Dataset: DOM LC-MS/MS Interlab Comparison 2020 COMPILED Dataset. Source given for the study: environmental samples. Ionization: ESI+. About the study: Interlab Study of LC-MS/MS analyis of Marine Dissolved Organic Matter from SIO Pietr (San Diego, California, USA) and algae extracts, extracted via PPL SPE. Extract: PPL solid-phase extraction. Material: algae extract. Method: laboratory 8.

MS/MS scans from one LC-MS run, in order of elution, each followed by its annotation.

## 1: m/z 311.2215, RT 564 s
[67.0549, 9%] C5H7+; [69.0705, 11%] C5H9+; [71.0862, 10%] C5H11+; [81.0705, 20%] C6H9+; [83.0861, 13%] C6H11+; [93.0702, 15%] C7H9+; [95.0860, 56%] C7H11+; [97.1016, 8%] C7H13+; [99.0808, 14%] C6H11O+; [107.0857, 11%] C8H11+; [109.1015, 21%] C8H13+; [119.0857, 14%] C9H11+; [121.1013, 16%] C9H13+; [123.0806, 10%] C8H11O+; [131.0858, 8%] C10H11+; [133.1010, 13%]; [135.1168, 9%] C10H15+; [137.0960, 18%] C9H13O+; [149.1322, 8%] C11H17+; [151.1118, 19%] C10H15O+; [155.1065, 54%] C9H15O2+; [209.1173, 8%]; [219.8471, 10%]; [219.8607, 22%]; [247.2056, 8%] C17H27O+; [251.2007, 10%]; [275.2008, 26%] C18H27O2+; [293.2109, 100%] C18H29O3+
Annotation: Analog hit: 8-hydroxy-8-(3-octyloxiran-2-yl)octanoic acid | CCCCCCCCC1OC1C(O)CCCCCCC(=O)O | [M+H-H2O]+ | delta +13.9793 | +O -H2. Ion formula C18H31O4+. The link is tentative.

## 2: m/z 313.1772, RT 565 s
[55.0550, 4%] C4H7+; [57.0705, 4%] C4H9+; [67.0548, 5%] C5H7+; [69.0705, 3%] C5H9+; [71.0861, 4%] C5H11+; [79.0549, 3%] C6H7+; [81.0705, 9%] C6H9+; [83.0860, 4%] C6H11+; [91.0546, 5%] C7H7+; [93.0704, 4%] C7H9+; [95.0859, 8%] C7H11+; [97.1015, 4%] C7H13+; [105.0702, 3%] C8H9+; [107.0855, 5%] C8H11+; [109.1013, 5%] C8H13+; [121.1011, 3%] C9H13+; [123.1168, 3%] C9H15+; [133.1011, 10%] C10H13+; [135.1168, 3%] C10H15+; [220.8915, 4%]; [220.8939, 3%]; [220.9156, 7%]; [220.9281, 9%]; [220.9382, 3%]; [277.2156, 7%]; [295.2090, 4%]; [295.2274, 5%]; [313.1772, 100%] precursor
Annotation: The ion is C18H26NaO3+. This ion alone may not settle the call. (p = 0.97)

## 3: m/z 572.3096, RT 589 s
[55.0550, 4%]; [57.0706, 4%] C4H9+; [67.0549, 9%] C5H7+; [69.0705, 11%] C5H9+; [71.0863, 6%] C5H11+; [75.0446, 3%]; [81.0704, 21%] C6H9+; [83.0861, 14%] C6H11+; [93.0704, 6%] C7H9+; [95.0860, 15%] C7H11+; [97.0653, 5%] C6H9O+; [97.1016, 12%] C7H13+; [107.0859, 7%] C8H11+; [109.1016, 9%] C8H13+; [121.1013, 25%] C9H13+; [123.1170, 17%] C9H15+; [135.1168, 27%] C10H15+; [137.1325, 12%] C10H17+; [139.1119, 4%]; [149.1326, 13%] C11H17+; [163.1481, 7%] C12H19+; [218.0305, 20%] C7H8NO7+; [219.2107, 55%] C16H27+; [237.2211, 100%] C16H29O+; [255.2316, 20%] C16H31O2+; [311.2578, 89%] C19H35O3+; [329.2684, 57%] C19H37O4+; [537.2751, 7%] C25H45O10S+
Annotation: The ion is C25H50NO11S+. Class: Glycerolipids. (p = 0.99)

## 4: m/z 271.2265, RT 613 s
[55.0549, 9%] C4H7+; [57.0707, 19%] C4H9+; [67.0548, 11%] C5H7+; [69.0706, 26%] C5H9+; [71.0861, 8%] C5H11+; [81.0705, 27%] C6H9+; [83.0861, 31%] C6H11+; [85.0652, 8%]; [85.1017, 45%] C6H13+; [95.0860, 41%] C7H11+; [97.1017, 31%] C7H13+; [99.0807, 11%]; [107.0857, 11%]; [109.1015, 26%] C8H13+; [111.1171, 21%] C8H15+; [113.0964, 58%] C7H13O+; [121.1012, 9%]; [123.1170, 17%] C9H15+; [133.1011, 13%] C10H13+; [137.1324, 10%]; [147.1167, 8%] C11H15+; [153.1273, 10%]; [161.1324, 10%]; [217.1949, 36%] C16H25+; [225.2209, 17%] C15H29O+; [235.2053, 21%] C16H27O+; [253.2159, 12%]; [271.2264, 100%] precursor
Annotation: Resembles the [M+H-H2O]+ spectrum of 9,10-Dihydroxystearic acid (CCCCCCCCC(O)C(O)CCCCCCCC(=O)O, m/z 299.2581); the precursor differs by -C2H4. Ion formula C16H31O3+. The scaffold is a hypothesis.

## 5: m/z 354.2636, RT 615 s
[57.0708, 8%] C4H9+; [71.0861, 31%] C5H11+; [95.0860, 9%] C7H11+; [103.0758, 6%] C5H11O2+; [107.0859, 5%] C8H11+; [113.1329, 5%] C8H17+; [121.1014, 5%] C9H13+; [133.1012, 6%] C10H13+; [135.0804, 19%] C9H11O+; [155.0791, 4%]; [161.0961, 55%] C11H13O+; [163.0752, 27%] C10H11O2+; [177.9512, 6%]; [179.1062, 4%] C11H15O2+; [195.1751, 9%] C13H23O+; [199.7703, 5%]; [220.9132, 22%]; [220.9292, 10%]; [220.9406, 13%]; [220.9505, 10%]; [238.7257, 5%]; [271.9331, 4%]; [301.2158, 28%] C20H29O2+; [308.3238, 4%]; [319.2269, 100%] C20H31O3+; [336.1931, 4%]; [337.2370, 40%] C20H33O4+
Annotation: Likely formula C20H32O4 ([M+NH4]+, ion C20H36NO4+). (p = 0.96)

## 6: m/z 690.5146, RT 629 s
[60.0451, 30%] C2H6NO+; [67.0549, 4%]; [69.0705, 3%]; [81.0704, 7%] C6H9+; [83.0860, 5%] C6H11+; [85.0290, 9%] C4H5O2+; [95.0860, 9%] C7H11+; [97.1016, 4%] C7H13+; [102.0553, 5%] C4H8NO2+; [109.1015, 6%] C8H13+; [113.0236, 8%] C5H5O3+; [131.0339, 9%] C5H7O4+; [155.0339, 12%] C7H7O4+; [172.0603, 7%] C7H10NO4+; [173.0445, 12%] C7H9O5+; [240.2683, 5%] C16H34N+; [250.0923, 3%]; [254.2841, 8%] C17H36N+; [266.2840, 15%] C18H36N+; [284.2945, 100%] C18H38NO+; [308.2947, 3%]; [326.3052, 13%] C20H40NO2+; [367.3080, 6%]; [438.3215, 6%]; [456.3321, 9%] C25H46NO6+; [474.3426, 49%] C25H48NO7+; [500.4673, 12%] C30H62NO4+; [690.5148, 22%] precursor
Annotation: Ion C37H72NO10+; neutral C37H71NO10, RDBE 3; structure open.

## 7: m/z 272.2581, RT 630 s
[53.0661, 7%]; [55.0550, 7%] C4H7+; [57.0706, 14%] C4H9+; [69.0706, 25%] C5H9+; [81.0705, 18%] C6H9+; [83.0861, 35%] C6H11+; [86.0605, 10%] C4H8NO+; [95.0860, 16%] C7H11+; [97.1016, 24%] C7H13+; [100.0760, 15%] C5H10NO+; [109.1015, 13%] C8H13+; [111.1171, 12%] C8H15+; [114.0917, 7%] C6H12NO+; [121.1015, 15%] C9H13+; [123.1170, 12%] C9H15+; [125.0960, 10%] C8H13O+; [135.1173, 8%] C10H15+; [143.8584, 6%]; [188.1432, 15%]; [219.2108, 23%] C16H27+; [230.1397, 9%]; [236.2089, 8%]; [237.2212, 25%] C16H29O+; [254.2479, 100%] C16H32NO+; [272.2579, 22%] precursor
Annotation: The ion is C16H34NO2+. (p = 1.00)

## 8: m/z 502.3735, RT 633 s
[57.0706, 18%] C4H9+; [71.0862, 39%] C5H11+; [85.1017, 29%] C6H13+; [87.0445, 8%] C4H7O2+; [89.0602, 100%]; [93.0704, 7%] C7H9+; [95.0860, 8%] C7H11+; [97.1016, 6%] C7H13+; [107.0858, 6%] C8H11+; [109.1014, 8%] C8H13+; [121.0649, 44%] C8H9O+; [121.1015, 6%] C9H13+; [130.0864, 10%]; [133.0859, 70%]; [135.0805, 6%] C9H11O+; [147.0803, 12%] C10H11O+; [163.1119, 5%] C11H15O+; [165.0909, 43%] C10H13O2+; [177.1119, 19%]; [209.1171, 15%] C12H17O3+; [215.7561, 38%]; [247.2057, 30%] C17H27O+; [253.1439, 5%] C14H21O4+; [271.1536, 5%] C14H23O5+; [291.2317, 46%]; [340.2924, 6%]; [359.2062, 76%] C18H31O7+; [485.3473, 72%] C27H49O7+
Annotation: The ion is C27H52NO7+. (p = 1.00)
